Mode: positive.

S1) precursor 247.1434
strong (>30%): 144.080 [C10H10N+ (C4H9NO2 lost)] 146.059 [C9H8NO+ (C5H11NO lost)] 188.069 [C11H10NO2+ (C3H9N lost)]
medium (5-30%): 118.063 [C8H8N+ (C6H11NO2 lost)] 119.067 132.081 [C9H10N+ (C5H9NO2 lost)] 143.070 147.062 156.080 [C11H10N+ (C3H9NO2 lost)] 170.060 [C11H8NO+ (C3H11NO lost)]
ID: Ion formula C14H19N2O2+; adduct and structure open. Class: Carboxylic acids and derivatives. Observed at 1.3 min.

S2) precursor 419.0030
strong (>30%): 221.017 [C6H11ClNaO5+ (C6H8Cl2O3 lost)] 238.983 [C6H10Cl2NaO4+ (C6H9ClO4 lost)] 240.981 419.004 [precursor]
medium (5-30%): 109.028 158.994 182.995 201.004 219.015 223.014
ID: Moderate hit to Sucralose, ClCC1(OC2OC(CO)C(Cl)C(O)C2O)OC(CCl)C(O)C1O; C12H19Cl3O8 as [M+Na]+. The formula is firmer than the structure. Compound class: Organic oxygen compounds / Organooxygen compounds. Observed at 2.5 min.

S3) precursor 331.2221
strong (>30%): 154.122 [C9H16NO+ (C7H15NO4 lost)] 172.132 [C9H18NO2+ (C7H13NO3 lost)]
medium (5-30%): 72.081 [C4H10N+] 101.058 [C5H9O2+] 173.134
weak (<5%): 331.219 [precursor]
ID: Likely formula C16H30N2O5 ([M+H]+, ion C16H31N2O5+). Class: Carboxylic acids and derivatives. Observed at 2.5 min.

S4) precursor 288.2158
strong (>30%): 88.073 98.096 [C6H12N+ (C9H18O4 lost)] 116.069 [C5H10NO2+ (C10H20O2 lost)] 116.103 140.142 [C9H18N+ (C6H12O4 lost)] 158.115 [C8H16NO2+ (C7H14O2 lost)] 158.151 170.153 [C10H20NO+ (C5H10O3 lost)]
medium (5-30%): 72.080 [C4H10N+] 123.116 [C9H15+ (C6H15NO4 lost)]
ID: Ion formula C15H30NO4+; adduct and structure open. Observed at 3.1 min.

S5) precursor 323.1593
strong (>30%): 136.075 [C8H10NO+ (C8H13NO4 lost)] 164.069 [C9H10NO2+ (C7H13NO3 lost)]
medium (5-30%): 124.074 [C7H10NO+ (C9H13NO4 lost)] 165.072 182.080 [C9H12NO3+ (C7H11NO2 lost)]
weak (<5%): 137.077
ID: Ion formula C16H23N2O5+; adduct and structure open. Observed at 3.1 min.

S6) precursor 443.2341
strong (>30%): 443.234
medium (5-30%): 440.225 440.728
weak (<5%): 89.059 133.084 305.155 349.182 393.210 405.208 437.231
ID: Unassigned. Observed at 3.6 min.

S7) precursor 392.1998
strong (>30%): 156.010 [C6H6NO2S+]
medium (5-30%): 92.048 [C6H6N+] 108.043 [C6H6NO+] 120.080 [C8H10N+] 129.068 [C10H9+] 157.013 202.158 [C14H20N+ (C6H10N2O3S lost)] 241.099 [C11H17N2O2S+ (C9H13NO lost)]
weak (<5%): 146.095 [C10H12N+] 392.198 [precursor]
ID: Likely formula C20H29N3O3S ([M+H]+, ion C20H30N3O3S+). Class: Benzene and substituted derivatives. Observed at 4.0 min.
Possible structures for C20H29N3O3S [M+H]+ (probability): CC(C)CN(CC(O)C(N)Cc1ccccc1)S(=O)(=O)c1ccc(N)cc1: 0.56 | not listed: 0.44

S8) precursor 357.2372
strong (>30%): 84.080 [C5H10N+] 130.085 [C6H12NO2+] 147.114
medium (5-30%): 129.100 131.087 133.100 [C10H13+] 275.212 [C17H27N2O+ (CH6O4 lost)] 293.221 [C17H29N2O2+ (CH2O2 + H2O lost)] 321.216 [C18H29N2O3+ (2 H2O lost)] 357.237 [precursor]
ID: Likely formula C18H32N2O5 ([M+H]+, ion C18H33N2O5+). Class: Carboxylic acids and derivatives. Observed at 4.1 min.

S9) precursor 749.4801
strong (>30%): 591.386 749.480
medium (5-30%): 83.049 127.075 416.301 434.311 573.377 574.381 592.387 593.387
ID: No annotation. Observed at 4.1 min.

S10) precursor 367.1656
strong (>30%): 367.166 [precursor]
medium (5-30%): 195.090 [C13H11N2+ (C9H8N4 lost)] 207.090 [C14H11N2+ (C8H8N4 lost)] 224.117 [C14H14N3+ (C8H5N3 lost)]
weak (<5%): 156.079 [C11H10N+] 182.082 192.067 197.106 [C13H13N2+ (C9H6N4 lost)] 225.120 350.139 [C22H16N5+ (NH3 lost)]
ID: [M+H]+ of C22H18N6. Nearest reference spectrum Rilpivirine, Cc1cc(C=CC#N)cc(C)c1Nc1ccnc(Nc2ccc(C#N)cc2)n1; the fit is partial, so an isomer is as likely. (Benzenoids > Benzene and substituted derivatives). Observed at 4.4 min.

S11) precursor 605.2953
strong (>30%): 166.084 [C9H12NO2+] 299.138 452.218 462.203 [C31H28NO3+ (C2H13N3O4 lost)] 480.212 481.218 587.284 [C33H39N4O6+ (H2O lost)]
medium (5-30%): 180.100 [C10H14NO2+] 301.153 [C17H21N2O3+] 588.291
ID: Likely formula C33H40N4O7 ([M+H]+, ion C33H41N4O7+). Class: Tetrapyrroles and derivatives. Observed at 4.7 min.

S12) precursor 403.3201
strong (>30%): 109.100 [C8H13+] 135.116 [C10H15+] 145.101 [C11H13+] 147.116 [C11H15+] 159.115 [C12H15+] 199.148 [C15H19+] 213.161 [C16H21+ (C10H22O3 lost)] 385.307 [C26H41O2+ (H2O lost)]
medium (5-30%): 227.179 [C17H23+ (C9H20O3 lost)] 386.309
ID: [M+H-2H2O]+ of C26H46O5; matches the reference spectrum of CC(CCC(O)CCO)C1CCC2C3C(O)CC4CC(O)CCC4(C)C3CC(O)C12C. Belongs to Steroids and steroid derivatives. Observed at 5.1 min.

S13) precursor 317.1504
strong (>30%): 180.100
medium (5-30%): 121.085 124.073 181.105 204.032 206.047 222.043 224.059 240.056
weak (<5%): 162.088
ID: Not annotated. Observed at 5.3 min.

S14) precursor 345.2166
strong (>30%): 146.059 [C9H8NO+ (C11H21NO2 lost)] 284.199 [C19H26NO+ (CH3NO2 lost)] 285.196 [C18H25N2O+ (C2H4O2 lost)]
medium (5-30%): 147.055 [C8H7N2O+ (C12H22O2 lost)] 162.054 [C9H8NO2+ (C11H21NO lost)] 185.074 206.068 219.076 [C11H11N2O3+ (C9H18 lost)] 286.200 345.216 [precursor]
ID: Likely formula C20H28N2O3 ([M+H]+, ion C20H29N2O3+). Observed at 5.3 min.

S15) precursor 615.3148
strong (>30%): 202.082 [C10H13NNaO2+] 313.150 315.167 325.151
medium (5-30%): 113.058 [C6H9O2+] 180.101 [C10H14NO2+] 228.031 314.155 327.165 464.226
ID: Likely formula C33H44N4O6 ([M+Na]+, ion C33H44N4NaO6+). Class: Tetrapyrroles and derivatives. Observed at 5.3 min.
Possible structures for C33H44N4O6 [M+Na]+ (probability): Urobilinogen, CCC1=C(C)C(Cc2[nH]c(Cc3[nH]c(CC4NC(=O)C(C)=C4CC)c(C)c3CCC(=O)O)c(CCC(=O)O)c2C)NC1=O: 0.56 | CCC1=C(C)C(Cc2[nH]c(Cc3[nH]c(CC4NC(=O)C(CC)=C4C)c(C)c3CCC(=O)O)c(CCC(=O)O)c2C)NC1=O: 0.16 | not listed: 0.28

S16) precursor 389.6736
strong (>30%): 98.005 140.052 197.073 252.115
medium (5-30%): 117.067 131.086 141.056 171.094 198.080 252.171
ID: No annotation. Observed at 5.5 min.

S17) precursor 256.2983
strong (>30%): 144.173 [C9H22N+ (C8H16 lost)] 256.298 [precursor]
medium (5-30%): 95.084 186.221 [C12H28N+ (C5H10 lost)]
weak (<5%): 133.100 145.178
ID: Ion formula C17H38N+; adduct and structure open. Class: Organonitrogen compounds. Observed at 5.5 min.

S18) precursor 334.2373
strong (>30%): 334.236 [precursor]
medium (5-30%): 86.095 [C5H12N+] 123.042 [C7H7O2+]
weak (<5%): 87.099 112.075 [C6H10NO+] 124.045 154.118 224.205 249.147 [C15H21O3+ (C5H11N lost)] 316.228
ID: Likely formula C20H31NO3 ([M+H]+, ion C20H32NO3+). Class: Piperidines. Observed at 5.7 min.
Possible structures for C20H31NO3 [M+H]+ (probability): O=C(CCCCCCCCc1ccc(O)c(O)c1)N1CCCCC1 (in silico): 0.19 | not listed: 0.81

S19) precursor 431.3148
strong (>30%): 119.083 [C9H11+] 145.100 [C11H13+] 269.188 [C19H25O+ (C8H18O3 lost)] 287.200 [C19H27O2+ (C8H16O2 lost)] 377.285 395.293 [C27H39O2+ (2 H2O lost)] 396.296 413.303 [C27H41O3+ (H2O lost)]
medium (5-30%): 143.085 [C11H11+] 251.179
ID: Ion formula C27H43O4+; adduct and structure open. Class: Steroids and steroid derivatives. Observed at 5.7 min.

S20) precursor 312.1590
strong (>30%): 141.069 [C11H9+ (C8H13NO3 lost)] 169.064 [C12H9O+ (C7H13NO2 lost)] 227.069 [C14H11O3+ (C5H11N lost)]
medium (5-30%): 131.048 [C9H7O+ (C10H15NO2 lost)] 170.066 197.057 [C13H9O2+ (C6H13NO lost)] 198.063 199.074 [C13H11O2+ (C6H11NO lost)] 225.043
weak (<5%): 161.060 [C10H9O2+ (C9H13NO lost)]
ID: Ion formula C19H22NO3+; adduct and structure open. Class: Benzodioxoles. Observed at 6.0 min.

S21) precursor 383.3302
strong (>30%): 365.319 [C27H41+ (H2O lost)]
medium (5-30%): 145.100 [C11H13+] 159.115 [C12H15+] 213.162 [C16H21+ (C11H22O lost)] 227.178 [C17H23+ (C10H20O lost)] 239.178 [C18H23+ (C9H20O lost)] 253.194 [C19H25+ (C8H18O lost)] 254.202 255.207 [C19H27+ (C8H16O lost)] 366.323
ID: Likely formula C27H46O3 ([M+H-2H2O]+, ion C27H43O+). Class: Steroids and steroid derivatives. Observed at 6.0 min.

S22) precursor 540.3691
strong (>30%): 120.080 [C8H10N+] 166.085 [C9H12NO2+] 321.255 [C24H33+] 339.268 [C24H35O+] 504.345 [C33H46NO3+ (2 H2O lost)]
medium (5-30%): 215.177 [C16H23+] 229.156 [C16H21O+] 322.261 340.271 505.349
ID: Neutral formula C33H49NO5 ([M+H]+); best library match Phe-DCA, SMILES CC(CCC(=O)NC(Cc1ccccc1)C(=O)O)C1CCC2C3CCC4CC(O)CCC4(C)C3CC(O)C12C. The spectrum does not separate it from Phenylalanine conjugated chenodeoxycholic acid (CC(CCC(=O)NC(Cc1ccccc1)C(=O)O)C1CCC2C3C(O)CC4CC(O)CCC4(C)C3CCC12C). Observed at 6.2 min.

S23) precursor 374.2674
strong (>30%): 123.043 [C7H7O2+]
medium (5-30%): 124.048 149.058 [C9H9O2+] 163.073 [C10H11O2+] 301.178 [C19H25O3+ (C4H11N lost)] 302.181 374.266 [precursor]
weak (<5%): 145.064 [C10H9O+] 147.080 [C10H11O+] 164.076
ID: Ion formula C23H36NO3+; adduct and structure open. Class: Phenols. Observed at 6.4 min.

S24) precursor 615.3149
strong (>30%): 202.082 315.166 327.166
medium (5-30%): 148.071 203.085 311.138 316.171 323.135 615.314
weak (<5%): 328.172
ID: Likely formula C33H44N4O6 ([M+Na]+, ion C33H44N4NaO6+). Class: Tetrapyrroles and derivatives. Observed at 6.5 min.
Possible structures for C33H44N4O6 [M+Na]+ (probability): C=CC1=C(C)C(Cc2[nH]c(CC3=C(CCC(=O)O)C(C)C(=CC4NC(=O)C(C)C4CC)N3)c(CCC(=O)O)c2C)NC1=O: 0.14 | not listed: 0.86

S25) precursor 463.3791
strong (>30%): 165.089 [C10H13O2+]
medium (5-30%): 149.096 [C10H13O+] 166.094 189.125 [C13H17O+] 191.099 203.103 205.120 [C13H17O2+] 299.062 427.354 [C29H47O2+ (2 H2O lost)]
weak (<5%): 137.058 [C8H9O2+]
ID: Likely formula C29H50O4 ([M+H]+, ion C29H51O4+). Class: Prenol lipids. Observed at 8.1 min.
Possible structures for C29H50O4 [M+H]+ (probability): Cc1c(C)c2c(c(C)c1O)CCC(C)(CCCC(C)CCCC(C)(O)CCCC(C)(C)O)O2: 0.30 | Cc1c(C)c2c(c(C)c1O)CCC(C)(CCCC(C)CC(O)CC(C)CCCC(C)(C)O)O2: 0.08 | Cc1c(C)c2c(c(C)c1O)CC(OO)C(C)(CCCC(C)CCCC(C)CCCC(C)C)O2: 0.04 | not listed: 0.58

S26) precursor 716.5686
strong (>30%): 264.266 [C18H34N+]
medium (5-30%): 252.271 265.273 282.276 [C18H36NO+] 415.313 506.495 518.490 [C34H64NO2+ (C6H14O7 lost)] 519.492 520.499 536.507
ID: Likely formula C40H77NO9 ([M+H]+, ion C40H78NO9+). Class: Sphingolipids. Observed at 9.5 min.

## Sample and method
Species: Homo sapiens
Acquired on: maXis
Study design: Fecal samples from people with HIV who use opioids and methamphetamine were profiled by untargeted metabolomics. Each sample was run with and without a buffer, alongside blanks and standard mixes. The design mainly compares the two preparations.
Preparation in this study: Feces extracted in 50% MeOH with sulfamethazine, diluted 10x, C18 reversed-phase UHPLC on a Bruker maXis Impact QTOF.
Sample: method: C18 RP-UHPLC, Bruker maXis Impact; extract: 50% methanol; clinical group: HIV infection with opioid and methamphetamine addiction; treatment: no buffer; material: feces
Study: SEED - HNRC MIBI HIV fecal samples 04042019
Tags: CMI, SEED, HIV, fecal, Human
MassIVE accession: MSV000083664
